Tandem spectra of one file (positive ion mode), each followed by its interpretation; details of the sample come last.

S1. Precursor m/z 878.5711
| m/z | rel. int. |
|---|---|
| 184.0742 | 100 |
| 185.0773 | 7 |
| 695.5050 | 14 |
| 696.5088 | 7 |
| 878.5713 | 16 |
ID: Lipid: PC 44:12 (C52H80NO8P, [M+H]+). Elutes at 10.1 min.

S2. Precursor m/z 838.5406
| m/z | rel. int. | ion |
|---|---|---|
| 119.0863 | 3 |  |
| 131.0869 | 3 |  |
| 145.1022 | 3 |  |
| 184.0744 | 16 |  |
| 354.2815 | 5 | C24H36NO+ |
| 385.2756 | 4 |  |
| 387.2919 | 3 |  |
| 695.5046 | 7 |  |
| 696.5089 | 4 |  |
| 697.5210 | 100 | C47H69O4+ |
| 698.5245 | 55 |  |
| 699.5286 | 13 |  |
ID: Ion formula C49H77NO8P+; adduct and structure open. Class: Glycerophospholipids. Elutes at 10.2 min.

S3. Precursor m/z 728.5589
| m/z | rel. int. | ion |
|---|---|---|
| 109.1022 | 3 |  |
| 184.0742 | 82 |  |
| 185.0790 | 4 |  |
| 263.2378 | 4 |  |
| 294.3201 | 4 |  |
| 306.2816 | 4 |  |
| 307.3003 | 10 | C21H39O+ |
| 308.3055 | 3 |  |
| 337.2749 | 100 | C21H37O3+ |
| 338.2785 | 26 |  |
| 339.2840 | 6 |  |
| 392.2940 | 15 | C20H43NO4P+ |
| 393.2953 | 4 |  |
| 587.5424 | 8 | C39H71O3+ |
| 588.5449 | 3 |  |
ID: Ion formula C41H79NO7P+; adduct and structure open. Class: Glycerophospholipids. Elutes at 10.5 min.

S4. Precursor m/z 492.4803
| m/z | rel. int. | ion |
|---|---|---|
| 242.2818 | 7 |  |
| 252.2679 | 9 |  |
| 264.2695 | 100 | C18H34N+ |
| 265.2729 | 21 |  |
| 282.2801 | 16 | C18H36NO+ |
ID: Cer 18:1;O2/14:0, C32H63NO3, [M+H-H2O]+; ceramide by its class-specific fragments. Double-bond positions are not determined. Elutes at 10.8 min.

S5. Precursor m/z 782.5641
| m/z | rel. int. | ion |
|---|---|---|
| 146.9824 | 30 | C2H5NaO4P+ |
| 184.0741 | 100 |  |
| 185.0763 | 7 |  |
| 577.5180 | 16 | C35H70NaO4+ |
| 578.5206 | 4 |  |
| 599.4374 | 3 |  |
| 599.5006 | 15 |  |
| 600.5037 | 5 |  |
| 601.5089 | 3 |  |
| 645.4818 | 7 |  |
| 720.4976 | 5 |  |
| 723.4982 | 26 | C39H73NaO8P+ (C3H9N lost) |
| 724.4957 | 12 |  |
| 779.5573 | 7 |  |
| 780.5947 | 3 |  |
| 782.5662 | 36 | C42H82NNaO8P+ precursor |
ID: Ion formula C42H82NNaO8P+; adduct and structure open. Class: Glycerophospholipids. Elutes at 10.8 min.

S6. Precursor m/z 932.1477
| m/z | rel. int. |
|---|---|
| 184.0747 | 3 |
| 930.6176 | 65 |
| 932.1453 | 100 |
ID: No confident match or formula. Elutes at 11.2 min.

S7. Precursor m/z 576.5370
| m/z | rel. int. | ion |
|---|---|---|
| 81.0715 | 13 |  |
| 95.0859 | 10 | C7H11+ |
| 105.0707 | 5 | C8H9+ |
| 109.1017 | 7 | C8H13+ |
| 119.0874 | 6 |  |
| 123.1181 | 5 | C9H15+ |
| 131.0866 | 8 | C10H11+ |
| 133.1023 | 10 | C10H13+ |
| 145.1024 | 11 | C11H13+ |
| 159.1177 | 11 | C12H15+ |
| 173.1335 | 9 | C13H17+ |
| 179.1811 | 11 | C13H23+ |
| 192.1751 | 4 | C13H22N+ |
| 217.1954 | 4 | C16H25+ |
| 231.2123 | 5 | C17H27+ |
| 245.2299 | 6 |  |
| 257.2276 | 51 | C19H29+ |
| 258.2305 | 13 |  |
| 274.2542 | 100 | C19H32N+ |
| 275.2516 | 20 |  |
| 284.2957 | 53 | C18H38NO+ |
| 285.2982 | 7 |  |
| 292.2645 | 28 | C19H34NO+ |
| 293.2684 | 11 |  |
| 380.3546 | 13 | C24H46NO2+ |
| 540.5182 | 5 | C37H66NO+ (2 H2O lost) |
| 558.5295 | 13 | C37H68NO2+ (H2O lost) |
| 559.5252 | 4 |  |
ID: C37H70NO3+; most likely C37H69NO3 as [M+H]+. No structure assigned. Elutes at 11.5 min.

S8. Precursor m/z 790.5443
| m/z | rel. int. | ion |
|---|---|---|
| 120.9671 | 6 |  |
| 133.1030 | 4 |  |
| 147.1166 | 3 |  |
| 155.0129 | 4 |  |
| 164.0078 | 17 |  |
| 184.0751 | 10 |  |
| 247.2440 | 5 | C18H31+ |
| 265.2505 | 6 |  |
| 623.5133 | 5 |  |
| 624.5058 | 4 |  |
| 645.4902 | 6 |  |
| 646.4916 | 19 |  |
| 647.4987 | 10 |  |
| 649.5222 | 100 | C43H69O4+ |
| 650.5270 | 43 |  |
| 651.5198 | 10 |  |
| 731.5022 | 6 | C43H72O7P+ (C2H5NO lost) |
| 743.4554 | 3 |  |
| 744.4668 | 10 |  |
| 786.5038 | 3 |  |
| 787.0405 | 5 |  |
| 787.5190 | 15 |  |
| 788.5103 | 8 |  |
| 790.5485 | 6 | C45H77NO8P+ precursor |
ID: Ion formula C45H77NO8P+; adduct and structure open. Class: Glycerophospholipids. Elutes at 11.6 min.

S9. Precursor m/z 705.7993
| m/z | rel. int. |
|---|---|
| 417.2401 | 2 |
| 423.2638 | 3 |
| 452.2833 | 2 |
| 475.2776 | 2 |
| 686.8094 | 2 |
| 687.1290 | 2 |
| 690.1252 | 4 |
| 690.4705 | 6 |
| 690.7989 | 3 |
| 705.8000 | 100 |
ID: Unknown. Elutes at 12.2 min.

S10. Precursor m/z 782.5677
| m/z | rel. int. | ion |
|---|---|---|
| 86.0976 | 4 | C5H12N+ |
| 120.9673 | 7 |  |
| 146.9816 | 74 | C2H5NaO4P+ |
| 164.0094 | 19 | C2H8NNaO4P+ |
| 164.9918 | 6 |  |
| 184.0734 | 39 |  |
| 239.2395 | 3 |  |
| 415.2188 | 3 |  |
| 467.2512 | 4 |  |
| 487.2211 | 4 |  |
| 577.5200 | 28 |  |
| 578.5239 | 13 |  |
| 599.5020 | 47 | C37H68NaO4+ |
| 600.5040 | 17 |  |
| 623.5057 | 13 |  |
| 624.5079 | 5 |  |
| 645.4867 | 38 |  |
| 646.4841 | 12 |  |
| 720.5000 | 3 |  |
| 721.4921 | 3 |  |
| 723.4943 | 57 | C39H73NaO8P+ (C3H9N lost) |
| 724.4966 | 20 |  |
| 725.4991 | 8 |  |
| 743.4620 | 27 |  |
| 744.4613 | 8 |  |
| 779.5742 | 5 |  |
| 780.5660 | 5 |  |
| 782.5668 | 100 | C42H82NNaO8P+ precursor |
ID: C42H82NNaO8P+; most likely C42H82NO8P as [M+Na]+. No structure assigned. Class: Glycerophospholipids. Elutes at 13.1 min.

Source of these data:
Source given for the study: food metagenome
Acquired on: maXis
Sample metadata: setting: solid material, frozen; extract: ethanol-water (19:1); material: Herring_raw; method: C18 reverse phase UHPLC, ESI positive, Bruker maXis impact HD
Data set: GFOP - Food - Beverage - Data set 1
